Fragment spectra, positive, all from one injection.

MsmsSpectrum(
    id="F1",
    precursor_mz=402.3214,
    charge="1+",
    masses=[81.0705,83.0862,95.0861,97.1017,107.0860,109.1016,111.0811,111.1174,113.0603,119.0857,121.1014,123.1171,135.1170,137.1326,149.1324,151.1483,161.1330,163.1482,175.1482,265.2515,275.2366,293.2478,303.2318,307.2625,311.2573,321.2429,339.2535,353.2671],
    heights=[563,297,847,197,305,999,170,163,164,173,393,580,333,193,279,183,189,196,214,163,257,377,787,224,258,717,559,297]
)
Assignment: Ion C22H44NO5+, likely [M+NH4]+ of C22H40O5; structure open. RT = 11.0 min.
Assigned peaks: 81.0705: C6H9+; 83.0862: C6H11+; 95.0861: C7H11+; 97.1017: C7H13+; 107.0860: C8H11+; 109.1016: C8H13+; 111.0811: C7H11O+; 111.1174: C8H15+; 113.0603: C6H9O2+; 119.0857: C9H11+; 137.1326: C10H17+; 149.1324: C11H17+; 151.1483: C11H19+; 161.1330: C12H17+; 163.1482: C12H19+; 175.1482: C13H19+; 293.2478: C19H33O2+ (loss of C3H11NO3); 303.2318: C20H31O2+ (loss of C2H13NO3); 321.2429: C20H33O3+ (loss of C2H11NO2); 339.2535: C20H35O4+ (loss of C2H9NO)

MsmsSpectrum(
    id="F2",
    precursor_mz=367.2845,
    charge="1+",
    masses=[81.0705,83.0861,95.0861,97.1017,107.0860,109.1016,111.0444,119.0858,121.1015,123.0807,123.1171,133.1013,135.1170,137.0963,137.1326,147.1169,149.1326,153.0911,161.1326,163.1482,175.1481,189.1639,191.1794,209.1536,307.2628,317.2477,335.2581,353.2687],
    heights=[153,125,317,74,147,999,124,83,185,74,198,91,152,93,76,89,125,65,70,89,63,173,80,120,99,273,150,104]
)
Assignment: Ion formula C22H39O4+; adduct and structure open. RT = 10.9 min.
Assigned peaks: 81.0705: C6H9+; 83.0861: C6H11+; 95.0861: C7H11+; 97.1017: C7H13+; 107.0860: C8H11+; 109.1016: C8H13+; 111.0444: C6H7O2+; 119.0858: C9H11+; 137.1326: C10H17+; 147.1169: C11H15+; 149.1326: C11H17+; 153.0911: C9H13O2+; 161.1326: C12H17+; 163.1482: C12H19+; 175.1481: C13H19+ (loss of C9H20O4); 189.1639: C14H21+ (loss of C8H18O4); 191.1794: C14H23+ (loss of C8H16O4); 209.1536: C13H21O2+ (loss of C9H18O2); 317.2477: C21H33O2+ (loss of CH6O2); 353.2687: C21H37O4+ (loss of CH2)

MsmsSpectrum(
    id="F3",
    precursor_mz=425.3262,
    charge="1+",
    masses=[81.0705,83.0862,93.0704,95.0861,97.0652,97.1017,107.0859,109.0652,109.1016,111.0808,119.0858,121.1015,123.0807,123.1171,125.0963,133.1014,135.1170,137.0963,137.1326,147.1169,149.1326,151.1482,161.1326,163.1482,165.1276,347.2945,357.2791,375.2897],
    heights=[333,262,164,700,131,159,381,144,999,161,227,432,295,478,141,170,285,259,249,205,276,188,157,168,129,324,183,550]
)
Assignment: Ion C25H45O5+, likely [M+H]+ of C25H44O5; structure open. Likely class: Prenol lipids. RT = 10.8 min.
Assigned peaks: 81.0705: C6H9+; 83.0862: C6H11+; 93.0704: C7H9+; 95.0861: C7H11+; 97.0652: C6H9O+; 97.1017: C7H13+; 107.0859: C8H11+; 109.0652: C7H9O+; 109.1016: C8H13+; 111.0808: C7H11O+; 119.0858: C9H11+; 137.1326: C10H17+; 147.1169: C11H15+; 149.1326: C11H17+; 151.1482: C11H19+; 161.1326: C12H17+; 163.1482: C12H19+; 165.1276: C11H17O+; 347.2945: C23H39O2+ (loss of C2H6O3); 357.2791: C24H37O2+ (loss of CH8O3); 375.2897: C24H39O3+ (loss of CH6O2)

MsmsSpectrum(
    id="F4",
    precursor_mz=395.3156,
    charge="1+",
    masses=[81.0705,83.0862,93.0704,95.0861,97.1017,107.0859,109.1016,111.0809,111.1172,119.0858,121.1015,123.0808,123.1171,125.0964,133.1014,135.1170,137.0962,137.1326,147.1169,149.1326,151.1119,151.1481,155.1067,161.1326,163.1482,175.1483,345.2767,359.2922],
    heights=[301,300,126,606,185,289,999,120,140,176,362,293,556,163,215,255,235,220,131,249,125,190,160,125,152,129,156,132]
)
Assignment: Ion formula C24H43O4+; adduct and structure open. RT = 10.8 min.
Assigned peaks: 81.0705: C6H9+; 83.0862: C6H11+; 93.0704: C7H9+; 95.0861: C7H11+; 97.1017: C7H13+; 107.0859: C8H11+; 109.1016: C8H13+; 111.0809: C7H11O+; 111.1172: C8H15+; 119.0858: C9H11+; 137.1326: C10H17+; 147.1169: C11H15+; 149.1326: C11H17+; 151.1119: C10H15O+; 151.1481: C11H19+; 155.1067: C9H15O2+; 161.1326: C12H17+; 163.1482: C12H19+; 175.1483: C13H19+

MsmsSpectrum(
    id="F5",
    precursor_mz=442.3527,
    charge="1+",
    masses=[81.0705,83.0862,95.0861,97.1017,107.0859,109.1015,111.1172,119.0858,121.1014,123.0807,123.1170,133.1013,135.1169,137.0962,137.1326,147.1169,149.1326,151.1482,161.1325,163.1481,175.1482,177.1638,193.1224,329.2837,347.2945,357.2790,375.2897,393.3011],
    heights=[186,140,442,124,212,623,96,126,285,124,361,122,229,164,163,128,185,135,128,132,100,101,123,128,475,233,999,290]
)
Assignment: Ion formula C25H48NO5+; adduct and structure open. Likely class: Prenol lipids. RT = 10.8 min.
Assigned peaks: 81.0705: C6H9+; 83.0862: C6H11+; 95.0861: C7H11+; 97.1017: C7H13+; 107.0859: C8H11+; 109.1015: C8H13+; 111.1172: C8H15+; 119.0858: C9H11+; 137.1326: C10H17+; 147.1169: C11H15+; 149.1326: C11H17+; 151.1482: C11H19+; 161.1325: C12H17+; 163.1481: C12H19+; 175.1482: C13H19+; 177.1638: C13H21+; 193.1224: C12H17O2+; 347.2945: C23H39O2+ (loss of C2H9NO3); 357.2790: C24H37O2+ (loss of CH11NO3); 375.2897: C24H39O3+ (loss of CH9NO2); 393.3011: C24H41O4+ (loss of CH7NO)

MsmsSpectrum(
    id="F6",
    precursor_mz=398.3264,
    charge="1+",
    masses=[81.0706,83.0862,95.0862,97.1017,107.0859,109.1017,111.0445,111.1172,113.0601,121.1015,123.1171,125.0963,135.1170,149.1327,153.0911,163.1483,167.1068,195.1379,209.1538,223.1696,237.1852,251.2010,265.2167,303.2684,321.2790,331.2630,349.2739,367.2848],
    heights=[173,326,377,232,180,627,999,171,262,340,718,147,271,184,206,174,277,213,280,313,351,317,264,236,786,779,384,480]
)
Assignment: Ion C23H44NO4+, likely [M+NH4]+ of C23H40O4; structure open. RT = 11.0 min.
Assigned peaks: 81.0706: C6H9+; 83.0862: C6H11+; 95.0862: C7H11+; 97.1017: C7H13+; 107.0859: C8H11+; 109.1017: C8H13+; 111.0445: C6H7O2+; 111.1172: C8H15+; 113.0601: C6H9O2+; 149.1327: C11H17+; 153.0911: C9H13O2+; 163.1483: C12H19+; 167.1068: C10H15O2+; 195.1379: C12H19O2+; 209.1538: C13H21O2+ (loss of C10H23NO2); 223.1696: C14H23O2+ (loss of C9H21NO2); 237.1852: C15H25O2+ (loss of C8H19NO2); 251.2010: C16H27O2+ (loss of C7H17NO2); 265.2167: C17H29O2+ (loss of C6H15NO2); 303.2684: C21H35O+ (loss of C2H9NO3); 321.2790: C21H37O2+ (loss of C2H7NO2); 349.2739: C22H37O3+ (loss of CH7NO); 367.2848: C22H39O4+ (loss of CH5N)

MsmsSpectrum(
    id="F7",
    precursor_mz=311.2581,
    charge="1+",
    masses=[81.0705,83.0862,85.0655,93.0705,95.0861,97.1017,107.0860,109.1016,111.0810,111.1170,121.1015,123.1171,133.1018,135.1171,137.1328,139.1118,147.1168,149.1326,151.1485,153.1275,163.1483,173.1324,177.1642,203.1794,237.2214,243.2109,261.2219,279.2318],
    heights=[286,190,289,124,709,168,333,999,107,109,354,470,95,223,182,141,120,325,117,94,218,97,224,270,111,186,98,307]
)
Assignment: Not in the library, but it fragments like FA 18:2;O offset by +14.0157 = +CH2. 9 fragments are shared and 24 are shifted. Likely C19H34O3, observed as [M+H]+. Likely change: one more CH2 (methylated form or homolog). The scaffold is a hypothesis. Co-elutes with F1, which gives this ion as a fragment: possibly formed in the source. RT = 11.0 min.
Assigned peaks: 81.0705: C6H9+; 83.0862: C6H11+; 85.0655: C5H9O+; 93.0705: C7H9+; 95.0861: C7H11+; 97.1017: C7H13+; 107.0860: C8H11+; 109.1016: C8H13+; 111.0810: C7H11O+; 111.1170: C8H15+; 137.1328: C10H17+ (loss of C9H18O3); 139.1118: C9H15O+ (loss of C10H20O2); 147.1168: C11H15+ (loss of C8H20O3); 149.1326: C11H17+ (loss of C8H18O3); 151.1485: C11H19+ (loss of C8H16O3); 153.1275: C10H17O+ (loss of C9H18O2); 163.1483: C12H19+ (loss of C7H16O3); 177.1642: C13H21+ (loss of C6H14O3); 243.2109: C18H27+ (loss of CH8O3); 261.2219: C18H29O+ (loss of CH6O2); 279.2318: C18H31O2+ (loss of CH4O)

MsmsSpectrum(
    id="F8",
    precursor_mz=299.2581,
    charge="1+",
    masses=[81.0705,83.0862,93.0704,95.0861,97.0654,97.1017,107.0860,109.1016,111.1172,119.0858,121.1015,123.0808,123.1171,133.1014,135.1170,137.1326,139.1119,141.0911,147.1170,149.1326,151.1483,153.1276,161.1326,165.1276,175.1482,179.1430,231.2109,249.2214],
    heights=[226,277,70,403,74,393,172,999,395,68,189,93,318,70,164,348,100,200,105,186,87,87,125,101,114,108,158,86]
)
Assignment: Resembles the [M+H]+ spectrum of FA 18:2 (m/z 281.2475); the precursor differs by +H2O. (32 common, 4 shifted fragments) Ion formula C18H35O3+. The link is tentative. RT = 10.8 min.
Assigned peaks: 81.0705: C6H9+; 83.0862: C6H11+; 93.0704: C7H9+; 95.0861: C7H11+; 97.0654: C6H9O+; 97.1017: C7H13+; 107.0860: C8H11+ (loss of C10H24O3); 109.1016: C8H13+ (loss of C10H22O3); 111.1172: C8H15+ (loss of C10H20O3); 119.0858: C9H11+ (loss of C9H24O3); 137.1326: C10H17+ (loss of C8H18O3); 139.1119: C9H15O+ (loss of C9H20O2); 141.0911: C8H13O2+ (loss of C10H22O); 147.1170: C11H15+ (loss of C7H20O3); 149.1326: C11H17+ (loss of C7H18O3); 151.1483: C11H19+ (loss of C7H16O3); 153.1276: C10H17O+ (loss of C8H18O2); 161.1326: C12H17+ (loss of C6H18O3)

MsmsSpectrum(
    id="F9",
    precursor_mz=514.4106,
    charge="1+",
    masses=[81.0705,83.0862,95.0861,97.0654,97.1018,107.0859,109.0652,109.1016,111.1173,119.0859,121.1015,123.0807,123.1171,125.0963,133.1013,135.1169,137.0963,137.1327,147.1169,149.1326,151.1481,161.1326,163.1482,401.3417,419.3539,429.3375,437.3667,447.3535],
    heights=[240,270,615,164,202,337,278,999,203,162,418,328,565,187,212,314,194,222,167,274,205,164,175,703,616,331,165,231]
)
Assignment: Ion formula C29H56NO6+; adduct and structure open. RT = 10.9 min.
Assigned peaks: 81.0705: C6H9+; 83.0862: C6H11+; 95.0861: C7H11+; 97.0654: C6H9O+; 97.1018: C7H13+; 107.0859: C8H11+; 109.0652: C7H9O+; 109.1016: C8H13+; 111.1173: C8H15+; 119.0859: C9H11+; 137.1327: C10H17+; 147.1169: C11H15+; 149.1326: C11H17+; 151.1481: C11H19+; 161.1326: C12H17+; 163.1482: C12H19+; 401.3417: C27H45O2+ (loss of C2H11NO4); 419.3539: C27H47O3+ (loss of C2H9NO3); 429.3375: C28H45O3+ (loss of CH11NO3)

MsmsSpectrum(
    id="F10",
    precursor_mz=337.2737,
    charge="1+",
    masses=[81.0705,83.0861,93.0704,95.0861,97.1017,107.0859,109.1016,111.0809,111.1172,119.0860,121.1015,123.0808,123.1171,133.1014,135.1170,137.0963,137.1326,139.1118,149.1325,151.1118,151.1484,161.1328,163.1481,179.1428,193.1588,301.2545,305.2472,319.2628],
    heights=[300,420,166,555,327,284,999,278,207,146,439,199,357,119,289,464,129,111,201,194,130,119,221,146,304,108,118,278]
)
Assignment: Ion formula C21H37O3+; adduct and structure open. RT = 11.0 min.
Assigned peaks: 81.0705: C6H9+; 83.0861: C6H11+; 93.0704: C7H9+; 95.0861: C7H11+; 97.1017: C7H13+; 107.0859: C8H11+; 109.1016: C8H13+; 111.0809: C7H11O+; 111.1172: C8H15+; 119.0860: C9H11+; 137.1326: C10H17+; 139.1118: C9H15O+ (loss of C12H22O2); 149.1325: C11H17+ (loss of C10H20O3); 151.1118: C10H15O+ (loss of C11H22O2); 151.1484: C11H19+ (loss of C10H18O3); 161.1328: C12H17+ (loss of C9H20O3); 163.1481: C12H19+ (loss of C9H18O3); 179.1428: C12H19O+ (loss of C9H18O2); 193.1588: C13H21O+ (loss of C8H16O2); 301.2545: C21H33O+ (loss of 2 H2O)

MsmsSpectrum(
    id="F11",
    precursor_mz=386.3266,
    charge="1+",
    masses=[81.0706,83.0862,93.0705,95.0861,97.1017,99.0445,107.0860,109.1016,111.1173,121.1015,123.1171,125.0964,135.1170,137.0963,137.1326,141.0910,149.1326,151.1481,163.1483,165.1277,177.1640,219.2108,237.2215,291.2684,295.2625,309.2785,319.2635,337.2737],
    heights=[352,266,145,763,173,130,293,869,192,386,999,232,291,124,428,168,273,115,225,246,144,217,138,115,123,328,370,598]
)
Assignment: Ion C22H44NO4+, likely [M+NH4]+ of C22H40O4; structure open. RT = 10.9 min.
Assigned peaks: 81.0706: C6H9+; 83.0862: C6H11+; 93.0705: C7H9+; 95.0861: C7H11+; 97.1017: C7H13+; 99.0445: C5H7O2+; 107.0860: C8H11+; 109.1016: C8H13+; 111.1173: C8H15+; 137.1326: C10H17+; 141.0910: C8H13O2+; 149.1326: C11H17+; 151.1481: C11H19+; 163.1483: C12H19+; 165.1277: C11H17O+; 177.1640: C13H21+; 237.2215: C16H29O+ (loss of C6H15NO3); 291.2684: C20H35O+ (loss of C2H9NO3); 319.2635: C21H35O2+ (loss of CH9NO2)

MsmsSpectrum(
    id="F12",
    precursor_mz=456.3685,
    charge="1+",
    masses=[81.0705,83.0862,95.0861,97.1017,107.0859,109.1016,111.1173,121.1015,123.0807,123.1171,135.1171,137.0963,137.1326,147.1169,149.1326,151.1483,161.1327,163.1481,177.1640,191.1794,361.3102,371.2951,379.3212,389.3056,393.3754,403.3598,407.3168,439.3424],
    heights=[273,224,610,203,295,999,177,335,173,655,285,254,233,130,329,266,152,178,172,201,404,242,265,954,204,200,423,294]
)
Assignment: Ion formula C26H50NO5+; adduct and structure open. RT = 11.0 min.
Assigned peaks: 81.0705: C6H9+; 83.0862: C6H11+; 95.0861: C7H11+; 97.1017: C7H13+; 107.0859: C8H11+; 109.1016: C8H13+; 111.1173: C8H15+; 137.1326: C10H17+; 147.1169: C11H15+; 149.1326: C11H17+; 151.1483: C11H19+; 161.1327: C12H17+; 163.1481: C12H19+; 177.1640: C13H21+; 191.1794: C14H23+; 361.3102: C24H41O2+ (loss of C2H9NO3); 371.2951: C25H39O2+ (loss of CH11NO3); 379.3212: C24H43O3+ (loss of C2H7NO2); 389.3056: C25H41O3+ (loss of CH9NO2); 407.3168: C25H43O4+ (loss of CH7NO); 439.3424: C26H47O5+ (loss of NH3)

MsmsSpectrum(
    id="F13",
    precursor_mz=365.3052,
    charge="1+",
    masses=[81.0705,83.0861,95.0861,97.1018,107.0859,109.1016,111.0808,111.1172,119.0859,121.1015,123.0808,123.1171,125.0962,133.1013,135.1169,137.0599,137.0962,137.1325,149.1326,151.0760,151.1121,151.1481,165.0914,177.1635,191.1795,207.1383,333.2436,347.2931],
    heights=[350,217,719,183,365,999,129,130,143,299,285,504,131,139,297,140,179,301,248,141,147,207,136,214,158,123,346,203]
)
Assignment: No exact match. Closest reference: FA 20:2 ([M+H]+ 309.2788), shifted by +56.0262 (+C3H4O). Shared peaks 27, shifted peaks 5. That gives C23H40O3 ([M+H]+). Treat the relationship as a lead only. RT = 11.0 min.
Assigned peaks: 81.0705: C6H9+; 83.0861: C6H11+; 95.0861: C7H11+; 97.1018: C7H13+; 107.0859: C8H11+; 109.1016: C8H13+; 111.0808: C7H11O+; 111.1172: C8H15+; 119.0859: C9H11+; 137.1325: C10H17+; 149.1326: C11H17+; 151.1121: C10H15O+; 151.1481: C11H19+; 165.0914: C10H13O2+; 177.1635: C13H21+ (loss of C10H20O3); 191.1795: C14H23+ (loss of C9H18O3); 207.1383: C13H19O2+ (loss of C10H22O)

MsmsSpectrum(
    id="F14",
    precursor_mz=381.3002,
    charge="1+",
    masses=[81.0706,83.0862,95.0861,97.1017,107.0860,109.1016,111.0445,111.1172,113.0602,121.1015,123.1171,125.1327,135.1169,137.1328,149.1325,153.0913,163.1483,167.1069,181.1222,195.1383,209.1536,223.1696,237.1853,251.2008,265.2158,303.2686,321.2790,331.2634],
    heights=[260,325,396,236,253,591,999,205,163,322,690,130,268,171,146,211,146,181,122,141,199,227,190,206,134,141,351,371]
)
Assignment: Ion formula C23H41O4+; adduct and structure open. RT = 11.0 min.
Assigned peaks: 81.0706: C6H9+; 83.0862: C6H11+; 95.0861: C7H11+; 97.1017: C7H13+; 107.0860: C8H11+; 109.1016: C8H13+; 111.0445: C6H7O2+; 111.1172: C8H15+; 113.0602: C6H9O2+; 125.1327: C9H17+; 137.1328: C10H17+; 149.1325: C11H17+; 153.0913: C9H13O2+; 163.1483: C12H19+; 167.1069: C10H15O2+; 181.1222: C11H17O2+; 195.1383: C12H19O2+ (loss of C11H22O2); 209.1536: C13H21O2+ (loss of C10H20O2); 223.1696: C14H23O2+ (loss of C9H18O2); 237.1853: C15H25O2+ (loss of C8H16O2); 251.2008: C16H27O2+ (loss of C7H14O2); 303.2686: C21H35O+ (loss of C2H6O3); 321.2790: C21H37O2+ (loss of C2H4O2); 331.2634: C22H35O2+ (loss of CH6O2)

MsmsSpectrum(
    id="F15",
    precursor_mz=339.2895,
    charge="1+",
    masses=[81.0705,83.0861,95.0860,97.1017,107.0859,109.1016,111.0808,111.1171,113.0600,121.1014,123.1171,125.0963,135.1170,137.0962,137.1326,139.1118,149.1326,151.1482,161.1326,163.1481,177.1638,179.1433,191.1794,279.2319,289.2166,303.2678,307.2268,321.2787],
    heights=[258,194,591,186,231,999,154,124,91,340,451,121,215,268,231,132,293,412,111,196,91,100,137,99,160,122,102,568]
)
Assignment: Ion formula C21H39O3+; adduct and structure open. RT = 10.7 min.
Assigned peaks: 81.0705: C6H9+; 83.0861: C6H11+; 95.0860: C7H11+; 97.1017: C7H13+; 107.0859: C8H11+; 109.1016: C8H13+; 111.0808: C7H11O+; 111.1171: C8H15+; 113.0600: C6H9O2+; 137.1326: C10H17+; 139.1118: C9H15O+; 149.1326: C11H17+ (loss of C10H22O3); 151.1482: C11H19+ (loss of C10H20O3); 161.1326: C12H17+ (loss of C9H22O3); 163.1481: C12H19+ (loss of C9H20O3); 177.1638: C13H21+ (loss of C8H18O3); 179.1433: C12H19O+ (loss of C9H20O2); 191.1794: C14H23+ (loss of C7H16O3); 279.2319: C18H31O2+ (loss of C3H8O)

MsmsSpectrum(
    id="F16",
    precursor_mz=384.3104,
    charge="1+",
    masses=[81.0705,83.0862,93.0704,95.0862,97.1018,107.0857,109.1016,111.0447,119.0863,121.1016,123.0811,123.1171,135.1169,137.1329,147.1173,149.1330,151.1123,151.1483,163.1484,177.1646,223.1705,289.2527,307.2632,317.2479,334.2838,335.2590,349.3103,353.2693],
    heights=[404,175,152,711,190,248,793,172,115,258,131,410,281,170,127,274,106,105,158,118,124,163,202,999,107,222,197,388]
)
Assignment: Ion formula probably C22H42NO4+. RT = 11.0 min.
Assigned peaks: 81.0705: C6H9+; 83.0862: C6H11+; 93.0704: C7H9+; 95.0862: C7H11+; 97.1018: C7H13+; 107.0857: C8H11+; 109.1016: C8H13+; 111.0447: C6H7O2+; 119.0863: C9H11+; 137.1329: C10H17+; 147.1173: C11H15+; 149.1330: C11H17+; 151.1123: C10H15O+; 151.1483: C11H19+; 163.1484: C12H19+; 177.1646: C13H21+; 223.1705: C14H23O2+ (loss of C8H19NO2); 289.2527: C20H33O+ (loss of C2H9NO3); 307.2632: C20H35O2+ (loss of C2H7NO2); 317.2479: C21H33O2+ (loss of CH9NO2); 335.2590: C21H35O3+ (loss of CH7NO); 353.2693: C21H37O4+ (loss of CH5N)

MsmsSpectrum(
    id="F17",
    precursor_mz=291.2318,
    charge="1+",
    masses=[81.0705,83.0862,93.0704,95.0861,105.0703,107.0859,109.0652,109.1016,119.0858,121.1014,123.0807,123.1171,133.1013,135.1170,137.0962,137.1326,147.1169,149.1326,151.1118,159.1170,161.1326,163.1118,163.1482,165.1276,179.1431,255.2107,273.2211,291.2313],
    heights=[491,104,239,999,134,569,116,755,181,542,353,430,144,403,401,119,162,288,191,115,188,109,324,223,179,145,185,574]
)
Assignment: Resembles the [M+H]+ spectrum of b-Caryophyllene oxide (C=C1CCC2OC2(C)CCC2C1CC2(C)C, m/z 221.1900); the precursor differs by +C4H6O. 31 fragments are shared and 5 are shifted. So [M+H]+ of C19H30O2. The scaffold is a hypothesis. RT = 10.8 min.
Assigned peaks: 81.0705: C6H9+; 83.0862: C6H11+; 93.0704: C7H9+ (loss of C12H22O2); 95.0861: C7H11+ (loss of C12H20O2); 105.0703: C8H9+ (loss of C11H22O2); 107.0859: C8H11+ (loss of C11H20O2); 109.0652: C7H9O+ (loss of C12H22O); 109.1016: C8H13+ (loss of C11H18O2); 119.0858: C9H11+ (loss of C10H20O2); 137.1326: C10H17+ (loss of C9H14O2); 147.1169: C11H15+ (loss of C8H16O2); 149.1326: C11H17+ (loss of C8H14O2); 151.1118: C10H15O+ (loss of C9H16O); 159.1170: C12H15+ (loss of C7H16O2); 161.1326: C12H17+ (loss of C7H14O2); 163.1118: C11H15O+ (loss of C8H16O); 163.1482: C12H19+ (loss of C7H12O2); 165.1276: C11H17O+ (loss of C8H14O); 179.1431: C12H19O+ (loss of C7H12O); 291.2313: C19H31O2+ (precursor)

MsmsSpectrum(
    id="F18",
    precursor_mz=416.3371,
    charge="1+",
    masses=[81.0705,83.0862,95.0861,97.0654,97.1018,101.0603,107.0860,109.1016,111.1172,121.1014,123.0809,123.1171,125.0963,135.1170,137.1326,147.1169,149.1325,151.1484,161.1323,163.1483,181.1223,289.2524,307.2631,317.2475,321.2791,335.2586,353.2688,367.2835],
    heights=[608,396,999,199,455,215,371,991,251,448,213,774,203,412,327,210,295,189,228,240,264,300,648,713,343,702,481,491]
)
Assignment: Ion C23H46NO5+, likely [M+NH4]+ of C23H42O5; structure open. RT = 11.0 min.
Assigned peaks: 81.0705: C6H9+; 83.0862: C6H11+; 95.0861: C7H11+; 97.0654: C6H9O+; 97.1018: C7H13+; 101.0603: C5H9O2+; 107.0860: C8H11+; 109.1016: C8H13+; 111.1172: C8H15+; 137.1326: C10H17+; 147.1169: C11H15+; 149.1325: C11H17+; 151.1484: C11H19+; 161.1323: C12H17+; 163.1483: C12H19+; 181.1223: C11H17O2+; 317.2475: C21H33O2+ (loss of C2H13NO3); 321.2791: C21H37O2+ (loss of C2H9NO3); 335.2586: C21H35O3+ (loss of C2H11NO2); 353.2688: C21H37O4+ (loss of C2H9NO)

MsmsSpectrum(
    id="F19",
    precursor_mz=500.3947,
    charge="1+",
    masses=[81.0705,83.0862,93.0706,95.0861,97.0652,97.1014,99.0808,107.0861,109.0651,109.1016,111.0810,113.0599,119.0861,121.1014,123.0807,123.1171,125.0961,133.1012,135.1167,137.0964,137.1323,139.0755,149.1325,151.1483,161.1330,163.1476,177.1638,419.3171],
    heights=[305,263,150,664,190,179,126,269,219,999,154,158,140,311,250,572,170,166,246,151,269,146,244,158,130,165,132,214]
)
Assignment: Ion C28H54NO6+, likely [M+NH4]+ of C28H50O6; structure open. RT = 11.0 min.
Assigned peaks: 81.0705: C6H9+; 83.0862: C6H11+; 93.0706: C7H9+; 95.0861: C7H11+; 97.0652: C6H9O+; 97.1014: C7H13+; 99.0808: C6H11O+; 107.0861: C8H11+; 109.0651: C7H9O+; 109.1016: C8H13+; 111.0810: C7H11O+; 113.0599: C6H9O2+; 119.0861: C9H11+; 137.1323: C10H17+; 139.0755: C8H11O2+; 149.1325: C11H17+; 151.1483: C11H19+; 161.1330: C12H17+; 177.1638: C13H21+; 419.3171: C26H43O4+ (loss of C2H11NO2)

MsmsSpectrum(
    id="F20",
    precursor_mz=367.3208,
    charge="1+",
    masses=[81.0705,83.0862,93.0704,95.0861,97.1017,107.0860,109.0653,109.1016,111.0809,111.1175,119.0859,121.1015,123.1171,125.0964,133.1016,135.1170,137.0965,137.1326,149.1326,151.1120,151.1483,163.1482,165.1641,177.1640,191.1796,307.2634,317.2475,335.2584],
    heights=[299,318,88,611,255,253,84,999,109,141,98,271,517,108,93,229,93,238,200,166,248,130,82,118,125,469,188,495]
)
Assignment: Ion formula C23H43O3+; adduct and structure open. RT = 11.0 min.
Assigned peaks: 81.0705: C6H9+; 83.0862: C6H11+; 93.0704: C7H9+; 95.0861: C7H11+; 97.1017: C7H13+; 107.0860: C8H11+; 109.0653: C7H9O+; 109.1016: C8H13+; 111.0809: C7H11O+; 111.1175: C8H15+; 119.0859: C9H11+; 137.1326: C10H17+; 149.1326: C11H17+; 151.1120: C10H15O+; 151.1483: C11H19+; 163.1482: C12H19+; 165.1641: C12H21+; 177.1640: C13H21+ (loss of C10H22O3); 191.1796: C14H23+ (loss of C9H20O3); 307.2634: C20H35O2+ (loss of C3H8O)

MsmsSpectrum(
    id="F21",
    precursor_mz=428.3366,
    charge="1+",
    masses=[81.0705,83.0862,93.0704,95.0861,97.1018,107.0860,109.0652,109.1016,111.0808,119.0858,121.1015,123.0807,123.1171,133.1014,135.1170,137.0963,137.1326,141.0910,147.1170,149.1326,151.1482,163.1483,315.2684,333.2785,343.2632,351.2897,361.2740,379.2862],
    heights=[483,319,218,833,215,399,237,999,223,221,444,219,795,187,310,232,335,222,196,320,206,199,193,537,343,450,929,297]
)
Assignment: Ion formula C24H46NO5+; adduct and structure open. RT = 10.9 min.
Assigned peaks: 81.0705: C6H9+; 83.0862: C6H11+; 93.0704: C7H9+; 95.0861: C7H11+; 97.1018: C7H13+; 107.0860: C8H11+; 109.0652: C7H9O+; 109.1016: C8H13+; 111.0808: C7H11O+; 119.0858: C9H11+; 137.1326: C10H17+; 141.0910: C8H13O2+; 147.1170: C11H15+; 149.1326: C11H17+; 151.1482: C11H19+; 163.1483: C12H19+; 315.2684: C22H35O+ (loss of C2H11NO4); 343.2632: C23H35O2+ (loss of CH11NO3); 351.2897: C22H39O3+ (loss of C2H7NO2); 361.2740: C23H37O3+ (loss of CH9NO2); 379.2862: C23H39O4+ (loss of CH7NO)

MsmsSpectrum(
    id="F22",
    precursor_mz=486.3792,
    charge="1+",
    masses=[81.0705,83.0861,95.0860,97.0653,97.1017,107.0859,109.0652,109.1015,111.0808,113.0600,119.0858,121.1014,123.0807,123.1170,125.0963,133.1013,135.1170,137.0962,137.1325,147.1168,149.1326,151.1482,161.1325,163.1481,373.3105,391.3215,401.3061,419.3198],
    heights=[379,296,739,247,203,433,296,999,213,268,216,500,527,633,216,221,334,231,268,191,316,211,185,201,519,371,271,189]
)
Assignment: Ion formula C27H52NO6+; adduct and structure open. RT = 10.7 min.
Assigned peaks: 81.0705: C6H9+; 83.0861: C6H11+; 95.0860: C7H11+; 97.0653: C6H9O+; 97.1017: C7H13+; 107.0859: C8H11+; 109.0652: C7H9O+; 109.1015: C8H13+; 111.0808: C7H11O+; 113.0600: C6H9O2+; 119.0858: C9H11+; 137.1325: C10H17+; 147.1168: C11H15+; 149.1326: C11H17+; 151.1482: C11H19+; 161.1325: C12H17+; 163.1481: C12H19+; 373.3105: C25H41O2+ (loss of C2H11NO4); 391.3215: C25H43O3+ (loss of C2H9NO3); 401.3061: C26H41O3+ (loss of CH11NO3)

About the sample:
Source given for the study: environmental samples
Acquired on: Q Exactive
Preparation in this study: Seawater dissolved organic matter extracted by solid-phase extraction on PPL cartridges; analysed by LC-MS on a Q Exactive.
Extract: solid-phase extraction, PPL cartridge
Material: seawater dissolved organic matter
Setting: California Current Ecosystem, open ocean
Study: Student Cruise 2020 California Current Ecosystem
Keywords: DOM, Ocean, CCE
MassIVE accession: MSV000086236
